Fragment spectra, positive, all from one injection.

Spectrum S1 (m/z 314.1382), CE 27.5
strong (>30%): 58.0659 [C3H8N+] 298.1070 [C17H16NO4+ loss of CH4] 314.1398 [precursor]
medium (5-30%): 107.0494 [C7H7O+] 151.0751 [C9H11O2+ loss of C9H9NO2] 178.0861 [C10H12NO2+ loss of C8H8O2] 269.1166 [C17H17O3+ loss of CH3NO] 299.1146
weak (<5%): 91.0548 121.0648 137.0594 [C8H9O2+ loss of C10H11NO2] 143.0488 145.0645 [C10H9O+ loss of C8H11NO3] 152.0702 [C8H10NO2+ loss of C10H10O2] 163.0631 175.0750 [C11H11O2+ loss of C7H9NO2] 192.1026 209.0959 [C15H13O+ loss of C3H7NO3] 237.0897 271.1326 [C17H19O3+ loss of HNCO] 283.0853 284.0920
Annotation: The ion is C18H20NO4+.

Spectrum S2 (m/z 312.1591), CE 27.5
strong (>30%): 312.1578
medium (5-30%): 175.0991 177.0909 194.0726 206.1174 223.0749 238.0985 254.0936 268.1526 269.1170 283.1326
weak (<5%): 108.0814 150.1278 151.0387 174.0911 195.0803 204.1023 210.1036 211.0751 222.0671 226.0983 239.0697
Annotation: No annotation.

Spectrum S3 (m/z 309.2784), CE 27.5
strong (>30%): 67.0550 [C5H7+] 69.0706 [C5H9+] 81.0705 [C6H9+] 83.0861 [C6H11+] 93.0703 [C7H9+] 95.0859 [C7H11+] 107.0858 [C8H11+] 109.1014 [C8H13+] 111.0807 [C7H11O+ loss of C13H26O] 123.1169 [C9H15+ loss of C11H22O2] 147.0439 188.0705 309.2787 [precursor]
medium (5-30%): 55.0550 [C4H7+] 57.0707 [C4H9+] 79.0548 [C6H7+] 119.0493 121.1013 [C9H13+ loss of C11H24O2] 135.1168 [C10H15+ loss of C10H22O2] 137.1325 [C10H17+ loss of C10H20O2] 149.1324 [C11H17+ loss of C9H20O2] 291.2677 [C20H35O+ loss of H2O]
Annotation: The ion is C20H37O2+. Likely class: Fatty Acyls.

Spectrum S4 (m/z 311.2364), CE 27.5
strong (>30%): 55.0550 [C4H7+] 57.0706 [C4H9+] 67.0549 [C5H7+] 69.0706 [C5H9+] 81.0704 [C6H9+] 83.0860 [C6H11+] 91.0547 [C7H7+] 93.0703 [C7H9+] 95.0496 [C6H7O+] 95.0859 [C7H11+] 97.0652 [C6H9O+] 97.1015 [C7H13+] 105.0701 [C8H9+] 107.0858 [C8H11+] 109.1013 [C8H13+] 119.0857 [C9H11+ loss of C13H20O] 121.1012 [C9H13+ loss of C13H18O] 133.1011 [C10H13+ loss of C12H18O] 145.1011 [C11H13+ loss of C11H18O] 159.1168 [C12H15+ loss of C10H16O] 209.1167
medium (5-30%): 237.1120
Annotation: The ion is C22H31O+.
Chance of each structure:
- Desogestrel, C#CC1(O)CCC2C3CCC4=CCCCC4C3C(=C)CC21CC as [M+H]+, p=7%
- CC(C=CC=C(C)C1=CC2=C(C)CCCC2(C)CCC1)=CC=O as [M+H]+, p=7%
- CC(C=CC=C(C)C1=CC2=C(CCC1)CCCC2(C)C)=CC=O as [M+H]+, p=6%
- CC12Cc3cocc3CC1CCC1C2CCC2(C)C1CCC2(C)O as [M+H-H2O]+, p=4%
- not listed, p=76%

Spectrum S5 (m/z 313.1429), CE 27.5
strong (>30%): 91.0547 [C7H7+] 137.0596 [C8H9O2+ loss of C11H12O2] 151.0752 [C9H11O2+ loss of C10H10O2] 189.0908 [C12H13O2+ loss of C7H8O2] 313.1429 [precursor]
medium (5-30%): 95.0495 119.0493 [C8H7O+ loss of C11H14O3] 122.0363 128.0620 129.0699 [C10H9+ loss of C9H12O4] 157.0647 [C11H9O+ loss of C8H12O3] 174.0675 [C11H10O2+•] 175.0752 [C11H11O2+ loss of C8H10O2] 193.1010 221.0959 249.0909 253.1223 281.1170
weak (<5%): 136.0518 151.0398 178.0773 269.0805 [C16H13O4+ loss of C3H8]
Annotation: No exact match. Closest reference: 1-(4-hydroxy-3-methoxyphenyl)-6-methoxy-2,3-dimethyl-3,4-dihydro-1H-naphthalene-2,7-diol, COc1cc(C2c3cc(O)c(OC)cc3CC(C)C2(C)O)ccc1O ([M+H-H2O]+ 327.1591), shifted by -14.0157 (-CH2). That gives C19H21O4+. The scaffold is a hypothesis.

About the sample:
Study organism: Ziziphus jujuba
Mass spectrometer: Q Exactive
Project: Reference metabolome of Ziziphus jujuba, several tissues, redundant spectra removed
